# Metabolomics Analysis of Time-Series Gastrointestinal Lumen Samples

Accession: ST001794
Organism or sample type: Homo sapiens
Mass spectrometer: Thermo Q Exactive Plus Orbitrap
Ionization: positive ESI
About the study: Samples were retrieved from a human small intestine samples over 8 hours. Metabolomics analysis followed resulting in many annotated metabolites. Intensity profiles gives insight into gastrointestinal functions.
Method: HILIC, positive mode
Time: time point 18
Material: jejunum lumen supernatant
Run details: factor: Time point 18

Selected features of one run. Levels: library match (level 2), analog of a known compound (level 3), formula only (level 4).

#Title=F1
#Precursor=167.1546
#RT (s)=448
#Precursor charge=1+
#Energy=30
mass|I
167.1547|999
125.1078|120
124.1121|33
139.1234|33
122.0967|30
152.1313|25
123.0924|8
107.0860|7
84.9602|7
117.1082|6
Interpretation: Composition C10H19N2+; not identified further. (p = 1.00).
Peak assignments: 167.1547: C10H19N2+ (precursor); 139.1234: C8H15N2+ loss of C2H4; 125.1078: C7H13N2+ loss of C3H6; 124.1121: C8H14N+ loss of C2H5N; 123.0924: C7H11N2+ loss of C3H8; 122.0967: C8H12N+ loss of C2H7N; 107.0860: C8H11+ loss of C2H8N2

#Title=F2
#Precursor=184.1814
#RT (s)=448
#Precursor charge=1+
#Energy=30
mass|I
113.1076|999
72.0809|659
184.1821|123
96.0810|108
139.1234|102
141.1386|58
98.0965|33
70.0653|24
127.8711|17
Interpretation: Composition C10H22N3+; not identified further. (p = 1.00).
Peak assignments: 184.1821: C10H22N3+ (precursor); 141.1386: C8H17N2+ loss of C2H5N; 139.1234: C8H15N2+ loss of C2H7N; 113.1076: C6H13N2+ loss of C4H9N; 96.0810: C6H10N+ loss of C4H12N2; 72.0809: C4H10N+ loss of C6H12N2

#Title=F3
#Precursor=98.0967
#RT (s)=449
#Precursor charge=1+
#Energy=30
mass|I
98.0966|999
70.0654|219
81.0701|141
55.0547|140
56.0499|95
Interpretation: Composition C6H12N+; not identified further. (p = 1.00).
Peak assignments: 98.0966: C6H12N+ (precursor); 81.0701: C6H9+ loss of NH3; 70.0654: C4H8N+ loss of C2H4; 56.0499: C3H6N+ loss of C3H6; 55.0547: C4H7+ loss of C2H5N

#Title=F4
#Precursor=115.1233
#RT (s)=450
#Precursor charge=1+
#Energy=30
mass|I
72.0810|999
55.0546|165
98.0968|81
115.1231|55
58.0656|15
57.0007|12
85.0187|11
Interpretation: Likely formula C6H14N2 ([M+H]+, ion C6H15N2+). (p = 0.74).
Structure candidates for C6H14N2 [M+H]+, most likely first: 2,4,5-trimethylimidazolidine, CC1NC(C)C(C)N1, p=4%; 2-methyl-1,3-diazepane, CC1NCCCCN1, p=4%; N'-ethenylbutane-1,4-diamine, C=CNCCCCN, p=4%; 2-(aziridin-1-yl)-2-methylpropan-1-amine, CC(C)(CN)N1CC1, p=3%; other, p=85%
Peak assignments: 115.1231: C6H15N2+ (precursor); 98.0968: C6H12N+ loss of NH3; 72.0810: C4H10N+ loss of C2H5N; 55.0546: C4H7+ loss of C2H8N2

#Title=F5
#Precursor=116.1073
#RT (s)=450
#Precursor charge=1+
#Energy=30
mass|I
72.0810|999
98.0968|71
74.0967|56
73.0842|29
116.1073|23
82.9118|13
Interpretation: Composition C6H14NO+; not identified further. (p = 1.00).
Peak assignments: 116.1073: C6H14NO+ (precursor); 98.0968: C6H12N+ loss of H2O; 74.0967: C4H12N+ loss of C2H2O; 72.0810: C4H10N+ loss of C2H4O

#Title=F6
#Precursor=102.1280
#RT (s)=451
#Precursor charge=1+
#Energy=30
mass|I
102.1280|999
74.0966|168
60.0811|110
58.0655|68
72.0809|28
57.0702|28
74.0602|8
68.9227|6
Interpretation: Composition C6H16N+; not identified further. Class: Organonitrogen compounds. (p = 1.00).
Peak assignments: 102.1280: C6H16N+ (precursor); 74.0966: C4H12N+ loss of C2H4; 72.0809: C4H10N+ loss of C2H6; 60.0811: C3H10N+ loss of C3H6; 58.0655: C3H8N+ loss of C3H8; 57.0702: C4H9+ loss of C2H7N

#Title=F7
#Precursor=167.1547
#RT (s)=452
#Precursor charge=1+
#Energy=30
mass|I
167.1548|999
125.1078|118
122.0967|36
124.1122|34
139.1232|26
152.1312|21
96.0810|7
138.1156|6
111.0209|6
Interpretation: Composition C10H19N2+; not identified further. (p = 1.00).
Peak assignments: 167.1548: C10H19N2+ (precursor); 139.1232: C8H15N2+ loss of C2H4; 125.1078: C7H13N2+ loss of C3H6; 124.1122: C8H14N+ loss of C2H5N; 122.0967: C8H12N+ loss of C2H7N; 96.0810: C6H10N+ loss of C4H9N

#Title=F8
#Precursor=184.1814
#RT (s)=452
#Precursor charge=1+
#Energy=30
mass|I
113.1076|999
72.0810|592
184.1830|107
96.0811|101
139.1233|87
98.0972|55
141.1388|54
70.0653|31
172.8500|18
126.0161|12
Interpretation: Composition C10H22N3+; not identified further. (p = 1.00).
Peak assignments: 184.1830: C10H22N3+ (precursor); 141.1388: C8H17N2+ loss of C2H5N; 139.1233: C8H15N2+ loss of C2H7N; 113.1076: C6H13N2+ loss of C4H9N; 98.0972: C6H12N+ loss of C4H10N2; 96.0811: C6H10N+ loss of C4H12N2; 72.0810: C4H10N+ loss of C6H12N2

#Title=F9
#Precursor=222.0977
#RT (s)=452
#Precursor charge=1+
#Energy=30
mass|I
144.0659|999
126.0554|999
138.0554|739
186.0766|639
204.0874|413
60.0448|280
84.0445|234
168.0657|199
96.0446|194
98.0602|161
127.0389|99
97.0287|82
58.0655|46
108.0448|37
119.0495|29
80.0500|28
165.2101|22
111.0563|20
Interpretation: [M+H]+, C8H15NO6, CC(O)=NC1C(O)OC(CO)C(O)C1O, N-acetylglucosamine [level 2] The isomer N-Acetyl-D-Mannosamine (CC(=O)NC(C=O)C(O)C(O)C(O)CO) fits about as well.
Peak assignments: 204.0874: C8H14NO5+ loss of H2O; 186.0766: C8H12NO4+ loss of 2 H2O; 168.0657: C8H10NO3+ loss of 3 H2O; 144.0659: C6H10NO3+ loss of C2H6O3; 138.0554: C7H8NO2+ loss of CH8O4; 127.0389: C6H7O3+ loss of C2H9NO3; 126.0554: C6H8NO2+ loss of C2H8O4; 108.0448: C6H6NO+ loss of C2H10O5; 98.0602: C5H8NO+ loss of C3H8O5; 97.0287: C5H5O2+ loss of C3H11NO4; 96.0446: C5H6NO+ loss of C3H10O5; 84.0445: C4H6NO+ loss of C4H10O5; 80.0500: C5H6N+ loss of C3H10O6; 60.0448: C2H6NO+ loss of C6H10O5

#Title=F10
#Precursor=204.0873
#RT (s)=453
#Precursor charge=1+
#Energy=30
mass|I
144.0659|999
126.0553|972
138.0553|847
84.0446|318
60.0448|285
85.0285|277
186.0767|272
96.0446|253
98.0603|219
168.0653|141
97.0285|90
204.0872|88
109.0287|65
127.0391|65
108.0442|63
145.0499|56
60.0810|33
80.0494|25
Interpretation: Composition C8H14NO5+; not identified further. (p = 1.00).
Peak assignments: 204.0872: C8H14NO5+ (precursor); 186.0767: C8H12NO4+ loss of H2O; 168.0653: C8H10NO3+ loss of 2 H2O; 145.0499: C6H9O4+ loss of C2H5NO; 144.0659: C6H10NO3+ loss of C2H4O2; 138.0553: C7H8NO2+ loss of CH6O3; 127.0391: C6H7O3+ loss of C2H7NO2; 126.0553: C6H8NO2+ loss of C2H6O3; 109.0287: C6H5O2+ loss of C2H9NO3; 108.0442: C6H6NO+ loss of C2H8O4; 98.0603: C5H8NO+ loss of C3H6O4; 97.0285: C5H5O2+ loss of C3H9NO3; 96.0446: C5H6NO+ loss of C3H8O4; 85.0285: C4H5O2+ loss of C4H9NO3; 84.0446: C4H6NO+ loss of C4H8O4; 60.0448: C2H6NO+ loss of C6H8O4

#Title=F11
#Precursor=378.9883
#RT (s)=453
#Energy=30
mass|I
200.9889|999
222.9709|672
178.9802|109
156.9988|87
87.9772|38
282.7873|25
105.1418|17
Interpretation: No annotation.

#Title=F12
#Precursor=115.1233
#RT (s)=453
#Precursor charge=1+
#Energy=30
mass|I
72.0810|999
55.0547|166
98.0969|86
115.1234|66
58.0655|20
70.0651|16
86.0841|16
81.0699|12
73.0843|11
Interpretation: Likely formula C6H14N2 ([M+H]+, ion C6H15N2+). (p = 0.74).
Structure candidates for C6H14N2 [M+H]+, most likely first: 2,4,5-trimethylimidazolidine, CC1NC(C)C(C)N1, p=4%; 2-methyl-1,3-diazepane, CC1NCCCCN1, p=4%; N'-ethenylbutane-1,4-diamine, C=CNCCCCN, p=4%; 2-(aziridin-1-yl)-2-methylpropan-1-amine, CC(C)(CN)N1CC1, p=3%; other, p=85%
Peak assignments: 115.1234: C6H15N2+ (precursor); 98.0969: C6H12N+ loss of NH3; 72.0810: C4H10N+ loss of C2H5N; 55.0547: C4H7+ loss of C2H8N2

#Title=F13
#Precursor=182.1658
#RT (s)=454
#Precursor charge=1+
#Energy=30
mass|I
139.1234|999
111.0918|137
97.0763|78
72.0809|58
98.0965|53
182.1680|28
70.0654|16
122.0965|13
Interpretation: Likely formula C10H19N3 ([M+H]+, ion C10H20N3+). (p = 0.82).
Peak assignments: 139.1234: C8H15N2+ loss of C2H5N; 111.0918: C6H11N2+ loss of C4H9N; 98.0965: C6H12N+ loss of C4H8N2; 97.0763: C5H9N2+ loss of C5H11N; 72.0809: C4H10N+ loss of C6H10N2

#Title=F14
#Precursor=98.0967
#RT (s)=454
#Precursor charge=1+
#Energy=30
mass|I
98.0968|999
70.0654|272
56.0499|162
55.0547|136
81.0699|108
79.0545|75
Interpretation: Composition C6H12N+; not identified further. (p = 1.00).
Peak assignments: 98.0968: C6H12N+ (precursor); 81.0699: C6H9+ loss of NH3; 70.0654: C4H8N+ loss of C2H4; 56.0499: C3H6N+ loss of C3H6; 55.0547: C4H7+ loss of C2H5N

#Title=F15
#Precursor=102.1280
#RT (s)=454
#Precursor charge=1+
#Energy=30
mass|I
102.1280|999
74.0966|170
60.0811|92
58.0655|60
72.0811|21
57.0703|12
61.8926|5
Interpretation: Composition C6H16N+; not identified further. (p = 1.00).
Peak assignments: 102.1280: C6H16N+ (precursor); 74.0966: C4H12N+ loss of C2H4; 72.0811: C4H10N+ loss of C2H6; 60.0811: C3H10N+ loss of C3H6; 58.0655: C3H8N+ loss of C3H8; 57.0703: C4H9+ loss of C2H7N

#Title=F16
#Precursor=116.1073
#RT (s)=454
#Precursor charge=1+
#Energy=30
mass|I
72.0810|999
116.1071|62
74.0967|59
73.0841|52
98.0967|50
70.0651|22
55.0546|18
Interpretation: Composition C6H14NO+; not identified further. (p = 1.00).
Peak assignments: 116.1071: C6H14NO+ (precursor); 98.0967: C6H12N+ loss of H2O; 74.0967: C4H12N+ loss of C2H2O; 72.0810: C4H10N+ loss of C2H4O

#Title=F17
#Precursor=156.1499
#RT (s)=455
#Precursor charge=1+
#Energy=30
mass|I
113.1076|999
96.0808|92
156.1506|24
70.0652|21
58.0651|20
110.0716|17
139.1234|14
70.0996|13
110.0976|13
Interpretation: Likely formula C8H17N3 ([M+H]+, ion C8H18N3+). (p = 0.88).
Structure candidates for C8H17N3 [M+H]+, most likely first: 1-[2-(aziridin-1-yl)ethyl]piperazine, C1CN(CCN2CC2)CCN1, p=10%; other, p=90%
Peak assignments: 156.1506: C8H18N3+ (precursor); 113.1076: C6H13N2+ loss of C2H5N; 96.0808: C6H10N+ loss of C2H8N2

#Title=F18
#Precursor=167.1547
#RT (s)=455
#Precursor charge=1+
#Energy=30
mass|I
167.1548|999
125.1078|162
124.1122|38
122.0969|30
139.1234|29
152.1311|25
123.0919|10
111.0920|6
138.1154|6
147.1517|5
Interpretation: Composition C10H19N2+; not identified further. (p = 1.00).
Peak assignments: 167.1548: C10H19N2+ (precursor); 139.1234: C8H15N2+ loss of C2H4; 125.1078: C7H13N2+ loss of C3H6; 124.1122: C8H14N+ loss of C2H5N; 123.0919: C7H11N2+ loss of C3H8; 122.0969: C8H12N+ loss of C2H7N

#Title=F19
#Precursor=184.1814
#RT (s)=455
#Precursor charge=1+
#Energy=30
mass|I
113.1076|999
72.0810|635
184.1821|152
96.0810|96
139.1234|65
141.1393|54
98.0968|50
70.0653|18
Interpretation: Composition C10H22N3+; not identified further. (p = 1.00).
Peak assignments: 184.1821: C10H22N3+ (precursor); 141.1393: C8H17N2+ loss of C2H5N; 139.1234: C8H15N2+ loss of C2H7N; 113.1076: C6H13N2+ loss of C4H9N; 98.0968: C6H12N+ loss of C4H10N2; 96.0810: C6H10N+ loss of C4H12N2; 72.0810: C4H10N+ loss of C6H12N2

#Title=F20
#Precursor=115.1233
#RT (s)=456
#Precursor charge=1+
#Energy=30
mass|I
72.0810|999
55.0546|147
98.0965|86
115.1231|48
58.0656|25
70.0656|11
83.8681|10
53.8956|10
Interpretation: Likely formula C6H14N2 ([M+H]+, ion C6H15N2+). (p = 0.74).
Structure candidates for C6H14N2 [M+H]+, most likely first: 2,4,5-trimethylimidazolidine, CC1NC(C)C(C)N1, p=4%; 2-methyl-1,3-diazepane, CC1NCCCCN1, p=4%; N'-ethenylbutane-1,4-diamine, C=CNCCCCN, p=4%; 2-(aziridin-1-yl)-2-methylpropan-1-amine, CC(C)(CN)N1CC1, p=3%; other, p=85%
Peak assignments: 115.1231: C6H15N2+ (precursor); 98.0965: C6H12N+ loss of NH3; 72.0810: C4H10N+ loss of C2H5N; 55.0546: C4H7+ loss of C2H8N2

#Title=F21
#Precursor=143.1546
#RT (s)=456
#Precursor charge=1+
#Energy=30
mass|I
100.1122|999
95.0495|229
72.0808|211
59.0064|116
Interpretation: Composition C8H19N2+; not identified further. (p = 0.99).
Peak assignments: 100.1122: C6H14N+ loss of C2H5N; 72.0808: C4H10N+ loss of C4H9N

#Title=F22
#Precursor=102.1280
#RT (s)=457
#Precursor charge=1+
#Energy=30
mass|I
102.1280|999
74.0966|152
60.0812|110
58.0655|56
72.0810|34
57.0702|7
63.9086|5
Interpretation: Composition C6H16N+; not identified further. Class: Organonitrogen compounds. (p = 1.00).
Peak assignments: 102.1280: C6H16N+ (precursor); 74.0966: C4H12N+ loss of C2H4; 72.0810: C4H10N+ loss of C2H6; 60.0812: C3H10N+ loss of C3H6; 58.0655: C3H8N+ loss of C3H8; 57.0702: C4H9+ loss of C2H7N

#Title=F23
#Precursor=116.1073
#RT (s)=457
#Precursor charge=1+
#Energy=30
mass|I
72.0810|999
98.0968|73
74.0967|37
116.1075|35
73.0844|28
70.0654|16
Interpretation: Composition C6H14NO+; not identified further. (p = 1.00).
Peak assignments: 116.1075: C6H14NO+ (precursor); 98.0968: C6H12N+ loss of H2O; 72.0810: C4H10N+ loss of C2H4O

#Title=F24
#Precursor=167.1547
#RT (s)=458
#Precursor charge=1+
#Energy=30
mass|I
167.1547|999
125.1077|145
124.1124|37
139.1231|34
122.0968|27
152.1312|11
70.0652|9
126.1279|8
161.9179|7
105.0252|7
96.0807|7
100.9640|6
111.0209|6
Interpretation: Composition C10H19N2+; not identified further. (p = 1.00).
Peak assignments: 167.1547: C10H19N2+ (precursor); 139.1231: C8H15N2+ loss of C2H4; 126.1279: C8H16N+ loss of C2H3N; 125.1077: C7H13N2+ loss of C3H6; 124.1124: C8H14N+ loss of C2H5N; 122.0968: C8H12N+ loss of C2H7N; 96.0807: C6H10N+ loss of C4H9N; 70.0652: C4H8N+ loss of C6H11N

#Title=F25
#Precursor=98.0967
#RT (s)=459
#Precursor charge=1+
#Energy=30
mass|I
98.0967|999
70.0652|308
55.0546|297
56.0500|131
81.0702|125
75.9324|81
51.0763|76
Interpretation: Composition C6H12N+; not identified further. (p = 1.00).
Peak assignments: 98.0967: C6H12N+ (precursor); 81.0702: C6H9+ loss of NH3; 70.0652: C4H8N+ loss of C2H4; 56.0500: C3H6N+ loss of C3H6; 55.0546: C4H7+ loss of C2H5N

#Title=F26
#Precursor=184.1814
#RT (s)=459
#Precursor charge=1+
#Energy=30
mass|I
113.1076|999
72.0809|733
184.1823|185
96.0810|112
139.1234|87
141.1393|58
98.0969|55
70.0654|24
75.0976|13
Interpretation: Composition C10H22N3+; not identified further. (p = 1.00).
Peak assignments: 184.1823: C10H22N3+ (precursor); 141.1393: C8H17N2+ loss of C2H5N; 139.1234: C8H15N2+ loss of C2H7N; 113.1076: C6H13N2+ loss of C4H9N; 98.0969: C6H12N+ loss of C4H10N2; 96.0810: C6H10N+ loss of C4H12N2; 72.0809: C4H10N+ loss of C6H12N2

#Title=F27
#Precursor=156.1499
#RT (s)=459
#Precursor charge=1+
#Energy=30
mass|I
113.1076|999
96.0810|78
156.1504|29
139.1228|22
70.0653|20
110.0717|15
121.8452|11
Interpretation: Likely formula C8H17N3 ([M+H]+, ion C8H18N3+). (p = 0.87).
Structure candidates for C8H17N3 [M+H]+, most likely first: 1-[2-(aziridin-1-yl)ethyl]piperazine, C1CN(CCN2CC2)CCN1, p=10%; other, p=90%
Peak assignments: 156.1504: C8H18N3+ (precursor); 113.1076: C6H13N2+ loss of C2H5N; 96.0810: C6H10N+ loss of C2H8N2

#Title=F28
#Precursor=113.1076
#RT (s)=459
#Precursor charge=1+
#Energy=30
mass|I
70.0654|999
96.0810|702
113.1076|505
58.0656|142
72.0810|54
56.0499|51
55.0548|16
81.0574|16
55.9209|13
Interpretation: Composition C6H13N2+; not identified further. (p = 1.00).
Peak assignments: 113.1076: C6H13N2+ (precursor); 96.0810: C6H10N+ loss of NH3; 72.0810: C4H10N+ loss of C2H3N; 70.0654: C4H8N+ loss of C2H5N; 58.0656: C3H8N+ loss of C3H5N; 56.0499: C3H6N+ loss of C3H7N

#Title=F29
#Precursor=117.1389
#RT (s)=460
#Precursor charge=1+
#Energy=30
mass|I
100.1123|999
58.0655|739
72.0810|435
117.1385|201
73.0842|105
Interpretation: Likely formula C6H16N2 ([M+H]+, ion C6H17N2+). Class: Organonitrogen compounds. (p = 0.98).
Peak assignments: 117.1385: C6H17N2+ (precursor); 100.1123: C6H14N+ loss of NH3; 72.0810: C4H10N+ loss of C2H7N; 58.0655: C3H8N+ loss of C3H9N
